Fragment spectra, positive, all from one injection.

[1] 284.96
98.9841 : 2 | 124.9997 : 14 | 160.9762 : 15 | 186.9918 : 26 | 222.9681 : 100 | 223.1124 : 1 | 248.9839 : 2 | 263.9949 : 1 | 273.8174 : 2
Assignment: C6H12Cl3O4P, seen as [M+H]+. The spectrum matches Tris(2-chloroethyl) phosphate, O=P(OCCCl)(OCCCl)OCCCl (MSI level 2). (Organic acids and derivatives / Organic phosphoric acids and derivatives). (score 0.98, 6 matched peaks). Retention 5.1 min.
Peak formulas, by exact mass: 248.9839: C6H12Cl2O4P+ loss of HCl

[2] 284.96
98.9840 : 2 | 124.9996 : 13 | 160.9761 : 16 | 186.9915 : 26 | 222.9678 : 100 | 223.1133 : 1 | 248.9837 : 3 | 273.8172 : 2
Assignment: Tris(2-chloroethyl) phosphate, C6H12Cl3O4P, [M+H]+, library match (level 2). SMILES O=P(OCCCl)(OCCCl)OCCCl. Compound class: Organic phosphoric acids and derivatives. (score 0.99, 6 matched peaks). Retention 5.2 min.
Peak formulas, by exact mass: 248.9837: C6H12Cl2O4P+ loss of HCl

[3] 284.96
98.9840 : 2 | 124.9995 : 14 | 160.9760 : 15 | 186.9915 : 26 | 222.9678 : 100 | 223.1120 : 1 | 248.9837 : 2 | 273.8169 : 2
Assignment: Neutral formula C6H12Cl3O4P ([M+H]+); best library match Tris(2-chloroethyl) phosphate, SMILES O=P(OCCCl)(OCCCl)OCCCl. Class: Organic phosphoric acids and derivatives. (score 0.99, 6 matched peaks). Retention 5.3 min.
Peak formulas, by exact mass: 222.9678: C4H10Cl2O4P+ from *OP(=O)(OCCCl)OCCCl; 248.9837: C6H12Cl2O4P+ loss of HCl

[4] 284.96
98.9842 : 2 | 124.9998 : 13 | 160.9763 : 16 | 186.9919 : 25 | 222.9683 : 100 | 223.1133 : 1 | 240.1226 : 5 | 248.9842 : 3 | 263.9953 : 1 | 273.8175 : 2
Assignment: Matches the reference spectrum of Tris(2-chloroethyl) phosphate. Formula C6H12Cl3O4P, ion [M+H]+, structure O=P(OCCCl)(OCCCl)OCCCl. Compound class: Organic acids and derivatives / Organic phosphoric acids and derivatives. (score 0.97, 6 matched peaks). Retention 5.5 min.
Peak formulas, by exact mass: 248.9842: C6H12Cl2O4P+ loss of HCl

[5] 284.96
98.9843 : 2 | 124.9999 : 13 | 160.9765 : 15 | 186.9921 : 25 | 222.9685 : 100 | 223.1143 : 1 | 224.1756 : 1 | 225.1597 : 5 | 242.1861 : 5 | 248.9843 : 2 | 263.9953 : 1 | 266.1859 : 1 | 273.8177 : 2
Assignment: Putatively Tris(2-chloroethyl) phosphate (C6H12Cl3O4P, [M+H]+): O=P(OCCCl)(OCCCl)OCCCl. (Organic acids and derivatives > Organic phosphoric acids and derivatives). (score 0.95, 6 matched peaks). Retention 5.6 min.
Peak formulas, by exact mass: 248.9843: C6H12Cl2O4P+ loss of HCl

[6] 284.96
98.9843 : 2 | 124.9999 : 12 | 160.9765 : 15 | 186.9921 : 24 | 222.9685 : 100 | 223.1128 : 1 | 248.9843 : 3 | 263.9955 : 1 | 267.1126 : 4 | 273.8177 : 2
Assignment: Neutral formula C6H12Cl3O4P ([M+H]+); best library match Tris(2-chloroethyl) phosphate, SMILES ClCCOP(=O)(OCCCl)OCCCl. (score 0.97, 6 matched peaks). Retention 6.2 min.
Peak formulas, by exact mass: 248.9843: C6H12Cl2O4P+ loss of HCl

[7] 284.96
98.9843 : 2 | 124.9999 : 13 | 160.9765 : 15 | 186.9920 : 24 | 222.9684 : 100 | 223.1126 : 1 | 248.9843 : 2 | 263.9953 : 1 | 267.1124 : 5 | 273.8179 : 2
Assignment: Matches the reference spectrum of Tris(2-chloroethyl) phosphate. Formula C6H12Cl3O4P, ion [M+H]+, structure O=P(OCCCl)(OCCCl)OCCCl. (Organic acids and derivatives / Organic phosphoric acids and derivatives). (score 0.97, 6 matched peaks). Retention 6.2 min.
Peak formulas, by exact mass: 248.9843: C6H12Cl2O4P+ loss of HCl

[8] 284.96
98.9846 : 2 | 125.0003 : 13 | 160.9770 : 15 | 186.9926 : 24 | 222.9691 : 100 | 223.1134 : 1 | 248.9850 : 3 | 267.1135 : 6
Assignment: C6H12Cl3O4P, seen as [M+H]+. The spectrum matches Tris(2-chloroethyl) phosphate, O=P(OCCCl)(OCCCl)OCCCl (MSI level 2). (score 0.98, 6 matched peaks). Retention 6.3 min.
Peak formulas, by exact mass: 248.9850: C6H12Cl2O4P+ loss of HCl

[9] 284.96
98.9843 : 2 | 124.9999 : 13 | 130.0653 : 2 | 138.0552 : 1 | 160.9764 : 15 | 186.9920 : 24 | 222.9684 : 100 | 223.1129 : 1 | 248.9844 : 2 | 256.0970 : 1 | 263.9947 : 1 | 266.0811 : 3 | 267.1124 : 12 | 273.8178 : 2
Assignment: Tris(2-chloroethyl) phosphate, C6H12Cl3O4P, [M+H]+, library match (level 2). SMILES O=P(OCCCl)(OCCCl)OCCCl. Compound class: Organic acids and derivatives / Organic phosphoric acids and derivatives. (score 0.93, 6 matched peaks). Retention 6.9 min.
Peak formulas, by exact mass: 248.9844: C6H12Cl2O4P+ loss of HCl

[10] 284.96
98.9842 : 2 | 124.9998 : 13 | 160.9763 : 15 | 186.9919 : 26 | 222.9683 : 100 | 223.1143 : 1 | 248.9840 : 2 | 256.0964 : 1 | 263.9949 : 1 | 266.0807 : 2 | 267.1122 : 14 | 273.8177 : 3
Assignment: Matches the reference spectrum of Tris(2-chloroethyl) phosphate. Formula C6H12Cl3O4P, ion [M+H]+, structure C(CCl)OP(=O)(OCCCl)OCCCl. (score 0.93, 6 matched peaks). Retention 7.0 min.
Peak formulas, by exact mass: 248.9840: C6H12Cl2O4P+ loss of HCl

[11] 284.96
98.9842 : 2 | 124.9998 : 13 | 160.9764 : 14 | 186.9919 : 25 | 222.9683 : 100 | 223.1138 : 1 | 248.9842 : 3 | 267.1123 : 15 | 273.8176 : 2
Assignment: C6H12Cl3O4P, seen as [M+H]+. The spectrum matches Tris(2-chloroethyl) phosphate, O=P(OCCCl)(OCCCl)OCCCl (MSI level 2). (Organic phosphoric acids and derivatives). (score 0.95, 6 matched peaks). Retention 7.1 min.
Peak formulas, by exact mass: 248.9842: C6H12Cl2O4P+ loss of HCl

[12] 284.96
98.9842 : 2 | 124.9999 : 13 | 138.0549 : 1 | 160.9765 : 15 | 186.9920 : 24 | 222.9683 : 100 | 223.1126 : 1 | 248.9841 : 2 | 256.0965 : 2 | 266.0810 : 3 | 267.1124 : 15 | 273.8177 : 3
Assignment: C6H12Cl3O4P, seen as [M+H]+. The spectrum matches Tris(2-chloroethyl) phosphate, O=P(OCCCl)(OCCCl)OCCCl (MSI level 2). Class: Organic phosphoric acids and derivatives. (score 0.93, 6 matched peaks). Retention 7.6 min.
Peak formulas, by exact mass: 248.9841: C6H12Cl2O4P+ loss of HCl

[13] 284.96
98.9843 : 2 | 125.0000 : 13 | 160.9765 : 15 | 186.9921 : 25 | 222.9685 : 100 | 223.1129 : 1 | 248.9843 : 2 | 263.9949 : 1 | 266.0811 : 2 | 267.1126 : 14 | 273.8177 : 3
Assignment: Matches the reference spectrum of Tris(2-chloroethyl) phosphate. Formula C6H12Cl3O4P, ion [M+H]+, structure O=P(OCCCl)(OCCCl)OCCCl. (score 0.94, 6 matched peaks). Retention 7.7 min.
Peak formulas, by exact mass: 248.9843: C6H12Cl2O4P+ loss of HCl

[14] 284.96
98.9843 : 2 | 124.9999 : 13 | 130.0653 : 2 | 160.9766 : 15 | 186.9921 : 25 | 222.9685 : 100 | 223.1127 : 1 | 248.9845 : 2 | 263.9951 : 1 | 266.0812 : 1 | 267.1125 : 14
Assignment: Tris(2-chloroethyl) phosphate, C6H12Cl3O4P, [M+H]+, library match (level 2). SMILES C(Cl)COP(=O)(OCCCl)OCCCl. (Organic acids and derivatives > Organic phosphoric acids and derivatives). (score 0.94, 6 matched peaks). Retention 7.7 min.
Peak formulas, by exact mass: 248.9845: C6H12Cl2O4P+ loss of HCl

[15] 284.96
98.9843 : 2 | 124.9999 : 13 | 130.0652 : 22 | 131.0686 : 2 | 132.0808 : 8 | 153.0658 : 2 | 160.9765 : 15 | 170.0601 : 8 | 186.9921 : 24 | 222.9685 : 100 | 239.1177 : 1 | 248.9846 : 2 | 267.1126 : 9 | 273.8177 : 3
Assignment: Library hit: Tris(2-chloroethyl) phosphate; C6H12Cl3O4P; [M+H]+; O=P(OCCCl)(OCCCl)OCCCl. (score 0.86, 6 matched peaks). Retention 8.4 min.
Peak formulas, by exact mass: 248.9846: C6H12Cl2O4P+ loss of HCl

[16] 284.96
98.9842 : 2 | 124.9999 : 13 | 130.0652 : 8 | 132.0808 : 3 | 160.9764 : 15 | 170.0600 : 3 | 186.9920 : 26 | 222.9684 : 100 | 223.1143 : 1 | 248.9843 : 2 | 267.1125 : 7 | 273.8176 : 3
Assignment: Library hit: Tris(2-chloroethyl) phosphate; C6H12Cl3O4P; [M+H]+; O=P(OCCCl)(OCCCl)OCCCl. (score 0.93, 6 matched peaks). Retention 8.4 min.
Peak formulas, by exact mass: 248.9843: C6H12Cl2O4P+ loss of HCl

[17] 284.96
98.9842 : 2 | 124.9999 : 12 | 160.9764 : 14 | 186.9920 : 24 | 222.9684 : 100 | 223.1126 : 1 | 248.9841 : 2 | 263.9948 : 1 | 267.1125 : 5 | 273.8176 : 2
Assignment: C6H12Cl3O4P, seen as [M+H]+. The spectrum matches Tris(2-chloroethyl) phosphate, O=P(OCCCl)(OCCCl)OCCCl (MSI level 2). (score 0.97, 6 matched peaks). Retention 8.5 min.
Peak formulas, by exact mass: 248.9841: C6H12Cl2O4P+ loss of HCl

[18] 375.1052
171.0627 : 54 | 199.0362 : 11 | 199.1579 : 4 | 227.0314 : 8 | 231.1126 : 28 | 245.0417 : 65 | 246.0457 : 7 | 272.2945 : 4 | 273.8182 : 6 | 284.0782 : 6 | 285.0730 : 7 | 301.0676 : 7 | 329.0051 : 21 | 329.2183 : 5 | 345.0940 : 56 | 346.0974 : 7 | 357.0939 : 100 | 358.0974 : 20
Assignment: No confident match or formula. Retention 8.5 min.

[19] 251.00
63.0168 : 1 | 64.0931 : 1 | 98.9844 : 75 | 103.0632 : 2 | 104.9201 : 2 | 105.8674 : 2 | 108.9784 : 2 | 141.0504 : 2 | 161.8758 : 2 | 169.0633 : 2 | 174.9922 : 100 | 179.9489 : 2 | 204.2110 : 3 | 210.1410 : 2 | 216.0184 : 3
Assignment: Unassigned. Retention 9.0 min.

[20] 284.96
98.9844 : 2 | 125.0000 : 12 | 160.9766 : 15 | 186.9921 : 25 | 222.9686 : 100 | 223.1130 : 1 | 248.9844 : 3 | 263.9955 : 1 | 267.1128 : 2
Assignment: Tris(2-chloroethyl) phosphate, C6H12Cl3O4P, [M+H]+, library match (level 2). SMILES O=P(OCCCl)(OCCCl)OCCCl. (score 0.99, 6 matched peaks). Retention 9.1 min.
Peak formulas, by exact mass: 248.9844: C6H12Cl2O4P+ loss of HCl

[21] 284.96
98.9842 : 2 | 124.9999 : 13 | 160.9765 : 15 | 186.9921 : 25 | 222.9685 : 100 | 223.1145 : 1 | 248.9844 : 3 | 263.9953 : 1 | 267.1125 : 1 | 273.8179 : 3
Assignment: Tris(2-chloroethyl) phosphate, C6H12Cl3O4P, [M+H]+, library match (level 2). SMILES O=P(OCCCl)(OCCCl)OCCCl. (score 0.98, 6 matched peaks). Retention 9.2 min.
Peak formulas, by exact mass: 248.9844: C6H12Cl2O4P+ loss of HCl

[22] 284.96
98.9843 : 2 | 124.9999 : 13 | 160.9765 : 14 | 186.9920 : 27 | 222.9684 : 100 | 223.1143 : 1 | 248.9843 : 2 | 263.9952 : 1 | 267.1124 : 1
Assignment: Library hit: Tris(2-chloroethyl) phosphate; C6H12Cl3O4P; [M+H]+; O=P(OCCCl)(OCCCl)OCCCl. Belongs to Organic acids and derivatives / Organic phosphoric acids and derivatives. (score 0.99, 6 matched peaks). Retention 9.3 min.
Peak formulas, by exact mass: 248.9843: C6H12Cl2O4P+ loss of HCl

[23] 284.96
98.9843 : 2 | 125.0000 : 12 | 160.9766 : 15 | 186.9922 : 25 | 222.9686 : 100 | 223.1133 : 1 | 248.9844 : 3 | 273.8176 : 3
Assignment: [M+H]+, C6H12Cl3O4P, O=P(OCCCl)(OCCCl)OCCCl, Tris(2-chloroethyl) phosphate [level 2]. (Organic acids and derivatives / Organic phosphoric acids and derivatives). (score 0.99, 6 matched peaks). Retention 9.7 min.
Peak formulas, by exact mass: 248.9844: C6H12Cl2O4P+ loss of HCl

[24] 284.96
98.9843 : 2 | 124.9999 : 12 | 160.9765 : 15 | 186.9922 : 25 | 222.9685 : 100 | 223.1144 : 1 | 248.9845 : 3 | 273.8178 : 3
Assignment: Tris(2-chloroethyl) phosphate, C6H12Cl3O4P, [M+H]+, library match (level 2). SMILES O=P(OCCCl)(OCCCl)OCCCl. Class: Organic acids and derivatives / Organic phosphoric acids and derivatives. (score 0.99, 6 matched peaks). Retention 9.8 min.
Peak formulas, by exact mass: 248.9845: C6H12Cl2O4P+ loss of HCl

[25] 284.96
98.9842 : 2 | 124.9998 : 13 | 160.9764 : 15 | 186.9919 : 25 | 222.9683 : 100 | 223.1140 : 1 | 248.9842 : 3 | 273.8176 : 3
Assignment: [M+H]+, C6H12Cl3O4P, O=P(OCCCl)(OCCCl)OCCCl, Tris(2-chloroethyl) phosphate [level 2]. Compound class: Organic phosphoric acids and derivatives. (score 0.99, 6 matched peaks). Retention 9.9 min.
Peak formulas, by exact mass: 248.9842: C6H12Cl2O4P+ loss of HCl

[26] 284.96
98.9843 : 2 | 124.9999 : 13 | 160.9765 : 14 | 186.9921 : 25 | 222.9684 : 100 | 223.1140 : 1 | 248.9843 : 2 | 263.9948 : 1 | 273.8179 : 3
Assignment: Tris(2-chloroethyl) phosphate, C6H12Cl3O4P, [M+H]+, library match (level 2). SMILES O=P(OCCCl)(OCCCl)OCCCl. Class: Organic phosphoric acids and derivatives. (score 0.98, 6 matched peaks). Retention 10.0 min.
Peak formulas, by exact mass: 248.9843: C6H12Cl2O4P+ loss of HCl

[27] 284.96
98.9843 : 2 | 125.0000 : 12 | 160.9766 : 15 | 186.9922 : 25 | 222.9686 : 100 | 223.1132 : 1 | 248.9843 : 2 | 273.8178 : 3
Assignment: [M+H]+ of Tris(2-chloroethyl) phosphate (C6H12Cl3O4P); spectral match. O(CCCl)P(=O)(OCCCl)OCCCl. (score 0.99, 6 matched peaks). Retention 10.1 min.
Peak formulas, by exact mass: 248.9843: C6H12Cl2O4P+ loss of HCl

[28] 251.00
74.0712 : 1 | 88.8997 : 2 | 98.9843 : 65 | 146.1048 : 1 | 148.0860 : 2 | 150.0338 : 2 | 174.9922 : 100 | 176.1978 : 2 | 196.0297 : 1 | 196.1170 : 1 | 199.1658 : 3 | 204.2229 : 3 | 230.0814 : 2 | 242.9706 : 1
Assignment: No annotation. Retention 10.3 min.

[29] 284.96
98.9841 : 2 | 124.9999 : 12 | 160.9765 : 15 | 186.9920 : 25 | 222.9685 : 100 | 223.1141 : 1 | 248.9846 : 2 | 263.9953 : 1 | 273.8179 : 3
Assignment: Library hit: Tris(2-chloroethyl) phosphate; C6H12Cl3O4P; [M+H]+; O=P(OCCCl)(OCCCl)OCCCl. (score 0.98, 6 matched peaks). Retention 10.6 min.
Peak formulas, by exact mass: 248.9846: C6H12Cl2O4P+ loss of HCl

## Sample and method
Study organism: Bacteria
Instrument: LTQ Orbitrap
Medium: ISP-2 broth with sea salt
Material: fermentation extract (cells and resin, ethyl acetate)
Method: LTQ Orbitrap positive mode
Strain: isolate KP125
Data set: Using molecular networking for microbial secondary metabolite bioprocessing
Repository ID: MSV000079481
